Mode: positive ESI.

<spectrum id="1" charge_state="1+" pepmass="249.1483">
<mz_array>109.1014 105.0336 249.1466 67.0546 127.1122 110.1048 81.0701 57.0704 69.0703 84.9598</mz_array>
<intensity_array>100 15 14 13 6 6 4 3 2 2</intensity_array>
<annotation>"C8H13+" "C7H5O+" "C15H21O3+ (precursor)" "C5H7+" "C8H15O+" "" "" "" "" ""</annotation>
</spectrum>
Best ion formula, uncertain: C15H21O3+. tR 3.4 min.

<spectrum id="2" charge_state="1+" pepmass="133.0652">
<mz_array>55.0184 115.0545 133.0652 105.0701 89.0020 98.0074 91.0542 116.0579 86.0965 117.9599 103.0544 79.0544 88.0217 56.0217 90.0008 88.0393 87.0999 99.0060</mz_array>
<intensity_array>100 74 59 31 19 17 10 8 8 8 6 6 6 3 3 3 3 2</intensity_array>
<annotation>"C3H3O+ (C6H6 lost)" "C9H7+ (H2O lost)" "C9H9O+ (precursor)" "C8H9+ (CO lost)" "" "" "C7H7+ (C2H2O lost)" "" "" "" "C8H7+ (CH2O lost)" "C6H7+ (C3H2O lost)" "" "" "" "" "" ""</annotation>
</spectrum>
[M+H]+ of C9H8O. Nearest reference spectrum cinnamaldehyde, O=CC=Cc1ccccc1; the fit is partial, so an isomer is as likely. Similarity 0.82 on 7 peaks. tR 3.4 min.

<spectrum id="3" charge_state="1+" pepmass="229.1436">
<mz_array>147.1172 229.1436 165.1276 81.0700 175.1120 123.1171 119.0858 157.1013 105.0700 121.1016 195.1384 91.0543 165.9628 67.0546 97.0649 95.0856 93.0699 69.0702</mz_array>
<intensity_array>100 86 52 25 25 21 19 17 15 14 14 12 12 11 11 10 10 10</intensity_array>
<annotation>"C11H15+ (CH6O4 lost)" "C12H21O4+ (precursor)" "C11H17O+ (CH2O2 + H2O lost)" "C6H9+" "C12H15O+ (3 H2O lost)" "C9H15+" "C9H11+" "C12H13+ (H8O4 lost)" "C8H9+" "C9H13+" "" "C7H7+" "" "C5H7+" "C6H9O+" "C7H11+" "C7H9+" "C5H9+"</annotation>
</spectrum>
[M+H]+ of C12H20O4. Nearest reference: FA 12:2;O2; the fit is partial. Only the carbons, unsaturation and extra oxygens of the chain are known. tR 3.4 min.

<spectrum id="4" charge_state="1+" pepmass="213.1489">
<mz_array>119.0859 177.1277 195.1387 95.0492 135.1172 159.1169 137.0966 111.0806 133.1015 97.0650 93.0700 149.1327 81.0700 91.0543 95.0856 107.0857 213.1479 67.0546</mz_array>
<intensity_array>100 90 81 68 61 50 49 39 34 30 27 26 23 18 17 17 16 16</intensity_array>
<annotation>"C9H11+ (C3H10O3 lost)" "C12H17O+ (2 H2O lost)" "C12H19O2+ (H2O lost)" "C6H7O+" "C10H15+ (C2H6O3 lost)" "C12H15+ (3 H2O lost)" "C9H13O+ (C3H8O2 lost)" "C7H11O+" "C10H13+ (C2H8O3 lost)" "C6H9O+" "C7H9+" "C11H17+ (CH2O2 + H2O lost)" "C6H9+" "C7H7+" "C7H11+" "C8H11+" "C12H21O3+ (precursor)" "C5H7+"</annotation>
</spectrum>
Composition C12H21O3+; not identified further. tR 3.5 min.

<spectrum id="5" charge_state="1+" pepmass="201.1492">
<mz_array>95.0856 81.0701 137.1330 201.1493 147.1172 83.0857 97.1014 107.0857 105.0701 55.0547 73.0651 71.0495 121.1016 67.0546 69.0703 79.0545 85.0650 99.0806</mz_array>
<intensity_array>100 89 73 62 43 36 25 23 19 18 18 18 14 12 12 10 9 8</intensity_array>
<annotation>"C7H11+" "C6H9+" "C10H17+ (CH2O2 + H2O lost)" "C11H21O3+ (precursor)" "C11H15+ (3 H2O lost)" "C6H11+" "C7H13+" "C8H11+ (C3H10O3 lost)" "C8H9+ (C3H12O3 lost)" "C4H7+" "C4H9O+" "C4H7O+" "C9H13+ (C2H8O3 lost)" "C5H7+" "C5H9+" "C6H7+" "C5H9O+" "C6H11O+"</annotation>
</spectrum>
Level 3: related to the [M+H-H2O]+ ion of Brassylic acid, O=C(O)CCCCCCCCCCCC(=O)O, with -C2H2 (-26.0157 Da). Ion formula C11H21O3+. The scaffold is a hypothesis. tR 3.6 min.

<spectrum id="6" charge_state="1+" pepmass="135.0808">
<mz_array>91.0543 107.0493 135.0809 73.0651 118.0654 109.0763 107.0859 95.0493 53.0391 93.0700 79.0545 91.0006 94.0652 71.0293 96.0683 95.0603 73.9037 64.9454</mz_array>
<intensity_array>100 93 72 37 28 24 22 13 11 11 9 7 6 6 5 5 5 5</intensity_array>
<annotation>"C7H7+ (C2H4O lost)" "C7H7O+ (C2H4 lost)" "C9H11O+ (precursor)" "" "" "" "C8H11+ (CO lost)" "C6H7O+ (C3H4 lost)" "C4H5+ (C5H6O lost)" "C7H9+ (C2H2O lost)" "C6H7+ (C3H4O lost)" "" "" "" "" "" "" ""</annotation>
</spectrum>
Composition C9H11O+; not identified further. tR 3.6 min.

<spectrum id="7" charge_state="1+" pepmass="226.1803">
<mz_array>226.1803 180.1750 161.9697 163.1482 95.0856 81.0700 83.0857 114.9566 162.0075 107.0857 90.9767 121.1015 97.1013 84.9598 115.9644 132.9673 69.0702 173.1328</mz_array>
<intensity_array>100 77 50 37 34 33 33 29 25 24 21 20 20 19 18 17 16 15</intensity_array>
<annotation>"C13H24NO2+ (precursor)" "C12H22N+ (CH2O2 lost)" "" "C12H19+ (CH5NO2 lost)" "C7H11+" "C6H9+" "C6H11+" "" "" "C8H11+" "" "C9H13+" "C7H13+" "" "" "" "C5H9+" "C13H17+ (2 H2O + NH3 lost)"</annotation>
</spectrum>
Composition C13H24NO2+; not identified further. tR 3.7 min.
Possible structures (probability): 13-amino-13-oxotridecanoic acid, NC(=O)CCCCCCCCCCCC(=O)O as [M+H-H2O]+ (in silico) (9%) | azacyclotetradecane-2,14-dione, O=C1CCCCCCCCCCCC(=O)N1 as [M+H]+ (5%) | not listed (86%)

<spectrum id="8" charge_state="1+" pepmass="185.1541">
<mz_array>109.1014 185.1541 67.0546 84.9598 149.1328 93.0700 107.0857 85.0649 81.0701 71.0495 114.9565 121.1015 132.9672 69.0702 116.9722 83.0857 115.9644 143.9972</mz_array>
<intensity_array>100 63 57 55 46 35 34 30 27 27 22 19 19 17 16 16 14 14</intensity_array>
<annotation>"C8H13+ (C3H8O2 lost)" "C11H21O2+ (precursor)" "C5H7+" "" "C11H17+ (2 H2O lost)" "C7H9+ (C4H12O2 lost)" "C8H11+ (C3H10O2 lost)" "C5H9O+" "C6H9+" "C4H7O+" "" "C9H13+ (C2H8O2 lost)" "" "C5H9+" "" "C6H11+" "" ""</annotation>
</spectrum>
Composition C11H21O2+; not identified further. tR 3.7 min.
Possible structures (probability): undecane-2,10-dione, CC(=O)CCCCCCCC(C)=O as [M+H]+ (11%) | 4,6-dihydroxy-9-methyldecan-2-one, CC(=O)CC(O)CC(O)CCC(C)C as [M+H-H2O]+ (4%) | not listed (85%)

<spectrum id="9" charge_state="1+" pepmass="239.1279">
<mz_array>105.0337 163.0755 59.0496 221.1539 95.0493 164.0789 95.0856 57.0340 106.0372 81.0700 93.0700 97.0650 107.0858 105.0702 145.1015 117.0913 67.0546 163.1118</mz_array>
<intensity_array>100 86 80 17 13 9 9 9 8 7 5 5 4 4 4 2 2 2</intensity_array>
<annotation>"C7H5O+" "C10H11O2+ (C3H8O2 lost)" "C3H7O+" "" "C6H7O+" "" "C7H11+" "C3H5O+" "" "C6H9+" "C7H9+" "C6H9O+" "" "" "" "" "" ""</annotation>
</spectrum>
Likely formula C13H18O4 ([M+H]+, ion C13H19O4+). Class: Benzene and substituted derivatives. tR 3.7 min.

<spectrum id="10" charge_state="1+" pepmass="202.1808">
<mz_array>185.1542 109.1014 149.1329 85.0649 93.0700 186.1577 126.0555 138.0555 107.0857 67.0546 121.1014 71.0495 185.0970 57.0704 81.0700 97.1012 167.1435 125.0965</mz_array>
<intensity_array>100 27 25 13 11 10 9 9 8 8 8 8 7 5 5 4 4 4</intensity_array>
<annotation>"C11H21O2+ (NH3 lost)" "C8H13+ (C3H11NO2 lost)" "C11H17+ (2 H2O + NH3 lost)" "C5H9O+" "C7H9+" "" "" "" "C8H11+ (C3H13NO2 lost)" "C5H7+" "C9H13+ (C2H11NO2 lost)" "C4H7O+" "" "C4H9+" "C6H9+" "" "" ""</annotation>
</spectrum>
Composition C11H24NO2+; not identified further. tR 3.7 min.

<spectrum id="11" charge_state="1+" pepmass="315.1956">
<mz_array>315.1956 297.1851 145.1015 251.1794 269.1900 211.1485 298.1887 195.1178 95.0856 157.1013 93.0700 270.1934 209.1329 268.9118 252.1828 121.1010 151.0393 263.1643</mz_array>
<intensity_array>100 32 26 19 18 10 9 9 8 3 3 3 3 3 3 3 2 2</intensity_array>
<annotation>"C20H27O3+ (precursor)" "C20H25O2+ (H2O lost)" "C11H13+" "C19H23+ (CH2O2 + H2O lost)" "C19H25O+ (CH2O2 lost)" "C16H19+" "" "C15H15+" "C7H11+" "C12H13+" "C7H9+" "" "C16H17+" "" "" "C9H13+" "C8H7O3+" "C16H23O3+ (C4H4 lost)"</annotation>
</spectrum>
Composition C20H27O3+; not identified further. Class: Prenol lipids. tR 3.7 min.

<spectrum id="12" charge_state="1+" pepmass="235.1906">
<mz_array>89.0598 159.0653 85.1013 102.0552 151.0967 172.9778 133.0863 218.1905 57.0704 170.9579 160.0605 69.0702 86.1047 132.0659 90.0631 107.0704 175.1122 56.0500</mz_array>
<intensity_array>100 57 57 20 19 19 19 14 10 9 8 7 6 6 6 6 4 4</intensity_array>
<annotation>"C4H9O2+" "" "C6H13+" "" "C6H15O4+ (C6H12 lost)" "" "C6H13O3+" "" "C4H9+" "" "" "C5H9+" "" "" "" "C4H11O3+" "" ""</annotation>
</spectrum>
Likely formula C12H26O4 ([M+H]+, ion C12H27O4+). Class: Organooxygen compounds. tR 3.8 min.
Possible structures for C12H26O4 [M+H]+ (probability): 2-[2-(2-hexoxyethoxy)ethoxy]ethanol, CCCCCCOCCOCCOCCO (41%) | 2-[2-[2-(4-methylpentoxy)ethoxy]ethoxy]ethanol, CC(C)CCCOCCOCCOCCO (7%) | not listed (52%)

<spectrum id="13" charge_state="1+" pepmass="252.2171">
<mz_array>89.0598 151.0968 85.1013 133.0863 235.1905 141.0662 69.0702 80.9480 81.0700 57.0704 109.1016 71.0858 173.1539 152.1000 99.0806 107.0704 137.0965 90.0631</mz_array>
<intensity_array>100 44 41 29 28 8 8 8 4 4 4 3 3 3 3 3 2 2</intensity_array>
<annotation>"C4H9O2+" "C6H15O4+" "C6H13+" "C6H13O3+" "C12H27O4+ (NH3 lost)" "" "C5H9+" "" "C6H9+" "C4H9+" "" "" "" "" "" "" "" ""</annotation>
</spectrum>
Likely formula C12H26O4 ([M+NH4]+, ion C12H30NO4+). Class: Organooxygen compounds. tR 3.8 min.
Possible structures for C12H26O4 [M+NH4]+ (probability): 2-[2-(2-hexoxyethoxy)ethoxy]ethanol, CCCCCCOCCOCCOCCO (30%) | 2-[2-[2-(4-methylpentoxy)ethoxy]ethoxy]ethanol, CC(C)CCCOCCOCCOCCO (4%) | not listed (66%)

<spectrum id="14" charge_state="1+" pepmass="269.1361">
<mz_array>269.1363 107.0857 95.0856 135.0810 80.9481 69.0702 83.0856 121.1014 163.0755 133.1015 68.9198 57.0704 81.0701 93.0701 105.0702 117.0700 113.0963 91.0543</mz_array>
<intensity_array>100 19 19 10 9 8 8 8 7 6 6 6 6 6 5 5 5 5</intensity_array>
<annotation>"C12H22NaO5+ (precursor)" "C8H11+" "C7H11+" "C9H11O+" "" "C5H9+" "C6H11+" "C9H13+" "C10H11O2+" "C10H13+" "" "C4H9+" "C6H9+" "C7H9+" "C8H9+" "C9H9+" "C7H13O+" "C7H7+"</annotation>
</spectrum>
Composition C12H22NaO5+; not identified further. Another ion of the same compound would help confirm this. tR 3.8 min.

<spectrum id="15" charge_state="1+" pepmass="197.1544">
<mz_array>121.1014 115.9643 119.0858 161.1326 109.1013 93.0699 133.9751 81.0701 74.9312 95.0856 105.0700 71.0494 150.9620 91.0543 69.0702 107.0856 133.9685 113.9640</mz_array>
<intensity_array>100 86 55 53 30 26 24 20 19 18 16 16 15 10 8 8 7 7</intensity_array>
<annotation>"C9H13+ (C3H8O2 lost)" "" "C9H11+ (C3H10O2 lost)" "C12H17+ (2 H2O lost)" "C8H13+ (C4H8O2 lost)" "C7H9+" "" "C6H9+" "" "C7H11+" "C8H9+ (C4H12O2 lost)" "C4H7O+" "" "C7H7+" "C5H9+" "C8H11+ (C4H10O2 lost)" "" ""</annotation>
</spectrum>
Composition C12H21O2+; not identified further. tR 3.8 min.

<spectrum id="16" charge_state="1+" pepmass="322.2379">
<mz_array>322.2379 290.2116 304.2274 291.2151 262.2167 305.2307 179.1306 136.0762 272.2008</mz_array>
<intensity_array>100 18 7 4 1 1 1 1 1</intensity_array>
<annotation>"C19H32NO3+ (precursor)" "C18H28NO2+ (CH4O lost)" "C19H30NO2+ (H2O lost)" "" "C17H28NO+ (C2H4O2 lost)" "" "" "" ""</annotation>
</spectrum>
Likely formula C19H31NO3 ([M+H]+, ion C19H32NO3+). tR 3.9 min.

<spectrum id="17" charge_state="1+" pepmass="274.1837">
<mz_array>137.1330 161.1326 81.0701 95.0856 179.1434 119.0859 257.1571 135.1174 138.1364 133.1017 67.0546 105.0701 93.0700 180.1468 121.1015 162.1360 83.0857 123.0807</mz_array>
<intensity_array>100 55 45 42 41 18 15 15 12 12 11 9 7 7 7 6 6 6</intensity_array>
<annotation>"C10H17+" "C12H17+" "C6H9+" "C7H11+" "C12H19O+ (C2H9NOS lost)" "C9H11+" "C14H25O2S+ (NH3 lost)" "C10H15+" "" "C10H13+" "C5H7+" "C8H9+" "C7H9+" "" "C9H13+" "" "C6H11+" "C8H11O+"</annotation>
</spectrum>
Composition C14H28NO2S+; not identified further. tR 3.9 min.

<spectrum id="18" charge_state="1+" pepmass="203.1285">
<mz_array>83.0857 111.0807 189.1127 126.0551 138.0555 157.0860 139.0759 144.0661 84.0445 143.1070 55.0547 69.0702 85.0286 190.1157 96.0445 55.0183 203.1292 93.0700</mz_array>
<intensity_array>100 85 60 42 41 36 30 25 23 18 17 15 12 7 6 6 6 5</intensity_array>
<annotation>"C6H11+" "C7H11O+ (C3H8O3 lost)" "C9H17O4+ (CH2 lost)" "" "" "C8H13O3+ (C2H6O lost)" "C8H11O2+ (C2H8O2 lost)" "" "" "C8H15O2+ (C2H4O2 lost)" "C4H7+" "C5H9+" "C4H5O2+" "" "" "C3H3O+" "C10H19O4+ (precursor)" "C7H9+"</annotation>
</spectrum>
Likely formula C10H18O4 ([M+H]+, ion C10H19O4+). tR 4.0 min.
Possible structures for C10H18O4 [M+H]+ (probability): Dimethyl suberate, COC(=O)CCCCCCC(=O)OC (7%) | Sebacic acid, O=C(O)CCCCCCCCC(=O)O (3%) | not listed (90%)

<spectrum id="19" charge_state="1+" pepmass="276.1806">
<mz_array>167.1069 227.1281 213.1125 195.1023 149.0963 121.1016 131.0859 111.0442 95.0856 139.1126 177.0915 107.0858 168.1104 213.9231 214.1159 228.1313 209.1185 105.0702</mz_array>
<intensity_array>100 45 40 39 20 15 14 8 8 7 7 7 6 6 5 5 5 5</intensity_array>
<annotation>"C10H15O2+" "C12H19O4+ (CH7NO lost)" "C11H17O4+ (C2H9NO lost)" "C11H15O3+ (C2H11NO2 lost)" "C10H13O+" "C9H13+" "C10H11+" "C6H7O2+" "C7H11+" "C9H15O+" "C11H13O2+ (C2H13NO3 lost)" "C8H11+" "" "" "" "" "C12H17O3+ (CH9NO2 lost)" "C8H9+"</annotation>
</spectrum>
Likely formula C13H22O5 ([M+NH4]+, ion C13H26NO5+). tR 4.0 min.
Possible structures for C13H22O5 [M+NH4]+ (probability): dimethyl 4-oxoundecanedioate, COC(=O)CCCCCCC(=O)CCC(=O)OC (43%) | dimethyl 6-oxoundecanedioate, COC(=O)CCCCC(=O)CCCCC(=O)OC (9%) | dimethyl 5-oxoundecanedioate, COC(=O)CCCCCC(=O)CCCC(=O)OC (6%) | dimethyl 2-(4-oxobutyl)heptanedioate, COC(=O)CCCCC(CCCC=O)C(=O)OC (6%) | not listed (36%)

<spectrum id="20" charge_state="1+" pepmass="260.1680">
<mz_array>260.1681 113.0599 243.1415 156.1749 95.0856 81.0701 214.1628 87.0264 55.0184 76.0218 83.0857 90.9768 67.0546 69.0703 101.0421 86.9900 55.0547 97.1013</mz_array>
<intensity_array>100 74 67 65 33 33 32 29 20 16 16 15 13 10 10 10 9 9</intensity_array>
<annotation>"C13H26NO2S+ (precursor)" "C6H9O2+" "C13H23O2S+ (NH3 lost)" "C10H22N+" "C7H11+" "C6H9+" "C12H24NS+ (CH2O2 lost)" "C4H7S+" "C3H3O+" "C2H6NS+" "C6H11+" "" "C5H7+" "C5H9+" "C5H9S+" "C3H3OS+" "C4H7+" "C7H13+"</annotation>
</spectrum>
Likely formula C13H25NO2S ([M+H]+, ion C13H26NO2S+). Class: Carboxylic acids and derivatives. tR 4.1 min.
Possible structures for C13H25NO2S [M+H]+ (probability): 2-nonyl-1,3-thiazolidine-4-carboxylic acid, CCCCCCCCCC1NC(C(=O)O)CS1 (43%) | not listed (57%)

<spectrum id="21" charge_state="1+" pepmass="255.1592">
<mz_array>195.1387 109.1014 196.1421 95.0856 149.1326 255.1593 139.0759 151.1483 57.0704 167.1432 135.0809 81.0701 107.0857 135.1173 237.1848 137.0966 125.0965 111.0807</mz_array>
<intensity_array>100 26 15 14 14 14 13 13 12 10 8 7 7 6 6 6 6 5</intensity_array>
<annotation>"C12H19O2+ (C2H4O2 lost)" "C8H13+" "" "C7H11+" "C11H17+" "C14H23O4+ (precursor)" "C8H11O2+" "C11H19+" "C4H9+" "C11H19O+ (C3H4O3 lost)" "C9H11O+" "C6H9+" "C8H11+" "C10H15+" "" "C9H13O+" "C8H13O+" "C7H11O+"</annotation>
</spectrum>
Composition C14H23O4+; not identified further. tR 4.1 min.

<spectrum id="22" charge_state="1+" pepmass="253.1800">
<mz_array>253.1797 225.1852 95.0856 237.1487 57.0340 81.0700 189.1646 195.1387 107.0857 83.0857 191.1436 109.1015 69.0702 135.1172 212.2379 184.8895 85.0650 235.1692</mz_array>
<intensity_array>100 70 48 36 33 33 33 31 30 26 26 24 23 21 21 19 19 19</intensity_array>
<annotation>"C15H25O3+ (precursor)" "C14H25O2+ (CO lost)" "C7H11+" "C14H21O3+ (CH4 lost)" "C3H5O+" "C6H9+" "C14H21+ (CH2O2 + H2O lost)" "C12H19O2+ (C3H6O lost)" "C8H11+" "C6H11+" "C13H19O+ (C2H6O2 lost)" "C8H13+" "C5H9+" "C10H15+" "" "" "C5H9O+" "C15H23O2+ (H2O lost)"</annotation>
</spectrum>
Composition C15H25O3+; not identified further. tR 4.2 min.

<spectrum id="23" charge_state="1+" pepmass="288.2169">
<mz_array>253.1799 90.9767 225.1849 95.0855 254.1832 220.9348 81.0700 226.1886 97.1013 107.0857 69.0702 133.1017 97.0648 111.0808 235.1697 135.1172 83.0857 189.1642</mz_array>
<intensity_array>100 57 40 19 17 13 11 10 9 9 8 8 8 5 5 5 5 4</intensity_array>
<annotation>"C15H25O3+ (H2O + NH3 lost)" "" "C14H25O2+ (CH5NO2 lost)" "C7H11+" "" "" "C6H9+" "" "C7H13+" "C8H11+" "C5H9+" "C10H13+" "C6H9O+" "C7H11O+" "C15H23O2+ (2 H2O + NH3 lost)" "C10H15+" "C6H11+" "C14H21+ (CH9NO4 lost)"</annotation>
</spectrum>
Likely formula C15H26O4 ([M+NH4]+, ion C15H30NO4+). tR 4.2 min.
Possible structures for C15H26O4 [M+NH4]+ (probability): Ethylene brassylate, O=C1CCCCCCCCCCCC(=O)OCCO1 (17%) | 4-methyl-2-nonyl-5-oxooxolane-3-carboxylic acid, CCCCCCCCCC1OC(=O)C(C)C1C(=O)O (11%) | 2-decyl-3-methylbut-2-enedioic acid, CCCCCCCCCCC(C(=O)O)=C(C)C(=O)O (6%) | not listed (66%)

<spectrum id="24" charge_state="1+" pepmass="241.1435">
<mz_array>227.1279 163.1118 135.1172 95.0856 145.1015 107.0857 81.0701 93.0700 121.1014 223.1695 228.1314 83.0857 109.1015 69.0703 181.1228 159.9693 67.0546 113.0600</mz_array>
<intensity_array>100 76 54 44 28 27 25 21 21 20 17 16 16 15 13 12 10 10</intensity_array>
<annotation>"C12H19O4+ (CH2 lost)" "C11H15O+ (C2H6O3 lost)" "C10H15+" "C7H11+" "C11H13+ (C2H8O4 lost)" "C8H11+" "C6H9+" "C7H9+" "C9H13+" "" "" "C6H11+" "C8H13+" "C5H9+" "C11H17O2+ (C2H4O2 lost)" "" "C5H7+" "C6H9O2+"</annotation>
</spectrum>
Likely formula C13H20O4 ([M+H]+, ion C13H21O4+). tR 4.2 min.

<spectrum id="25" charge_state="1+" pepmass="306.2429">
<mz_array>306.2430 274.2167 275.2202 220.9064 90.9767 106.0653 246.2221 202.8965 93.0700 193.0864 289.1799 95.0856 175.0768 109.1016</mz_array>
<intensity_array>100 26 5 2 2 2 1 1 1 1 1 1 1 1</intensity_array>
<annotation>"C19H32NO2+ (precursor)" "C18H28NO+ (CH4O lost)" "" "" "" "C7H8N+" "" "" "" "" "" "" "" ""</annotation>
</spectrum>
Composition C19H32NO2+; not identified further. tR 4.2 min.

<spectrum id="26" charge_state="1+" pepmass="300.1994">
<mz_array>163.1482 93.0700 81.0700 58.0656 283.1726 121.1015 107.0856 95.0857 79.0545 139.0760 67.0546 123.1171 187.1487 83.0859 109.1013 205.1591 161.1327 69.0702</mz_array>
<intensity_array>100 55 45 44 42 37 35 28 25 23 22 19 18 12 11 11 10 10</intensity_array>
<annotation>"C12H19+" "C7H9+" "C6H9+" "C3H8N+" "C16H27O2S+ (NH3 lost)" "C9H13+" "C8H11+" "C7H11+" "C6H7+" "C8H11O2+" "C5H7+" "C9H15+" "C14H19+" "C6H11+" "C8H13+" "C14H21O+ (C2H9NOS lost)" "C12H17+" "C5H9+"</annotation>
</spectrum>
Composition C16H30NO2S+; not identified further. tR 4.3 min.

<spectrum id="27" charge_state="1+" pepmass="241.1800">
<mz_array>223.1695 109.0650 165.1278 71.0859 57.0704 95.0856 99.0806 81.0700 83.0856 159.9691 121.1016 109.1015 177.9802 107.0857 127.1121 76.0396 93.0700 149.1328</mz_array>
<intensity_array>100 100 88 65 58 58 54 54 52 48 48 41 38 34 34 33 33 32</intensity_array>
<annotation>"C14H23O2+ (H2O lost)" "C7H9O+" "C11H17O+ (C3H8O2 lost)" "C5H11+" "C4H9+" "C7H11+" "C6H11O+" "C6H9+" "C6H11+" "" "C9H13+" "C8H13+" "" "C8H11+" "C8H15O+" "" "C7H9+" "C11H17+ (C3H8O3 lost)"</annotation>
</spectrum>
Likely formula C14H24O3 ([M+H]+, ion C14H25O3+). tR 4.3 min.

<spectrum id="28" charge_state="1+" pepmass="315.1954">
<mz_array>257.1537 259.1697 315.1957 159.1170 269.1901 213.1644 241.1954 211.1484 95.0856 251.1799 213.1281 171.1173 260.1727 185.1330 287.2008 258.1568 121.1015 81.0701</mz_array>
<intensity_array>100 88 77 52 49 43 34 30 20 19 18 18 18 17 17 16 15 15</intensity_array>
<annotation>"C17H21O2+ (C3H6O lost)" "C17H23O2+ (C3H4O lost)" "C20H27O3+ (precursor)" "C12H15+" "C19H25O+ (CH2O2 lost)" "C16H21+" "C18H25+ (C2H2O3 lost)" "C16H19+" "C7H11+" "C19H23+ (CH2O2 + H2O lost)" "C15H17O+" "C13H15+" "" "C14H17+" "C19H27O2+ (CO lost)" "" "C9H13+" "C6H9+"</annotation>
</spectrum>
Composition C20H27O3+; not identified further. tR 4.3 min.

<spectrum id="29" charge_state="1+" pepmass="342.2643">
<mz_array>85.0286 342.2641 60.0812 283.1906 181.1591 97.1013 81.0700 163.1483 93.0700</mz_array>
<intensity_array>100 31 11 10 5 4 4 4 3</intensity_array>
<annotation>"C4H5O2+" "C19H36NO4+ (precursor)" "C3H10N+" "C16H27O4+ (C3H9N lost)" "C12H21O+" "C7H13+" "C6H9+" "C12H19+" ""</annotation>
</spectrum>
Fragments are those of a acylcarnitine. Mass fits CAR 12:1, C19H35NO4, as [M+H]+. tR 4.4 min.

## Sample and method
Source: Mus musculus
Instrument: Q Exactive
Run details: material: blood plasma; time: 10 weeks
Dataset: 2018 Mouse intermittent hypoxia (IH) - Blood plasma
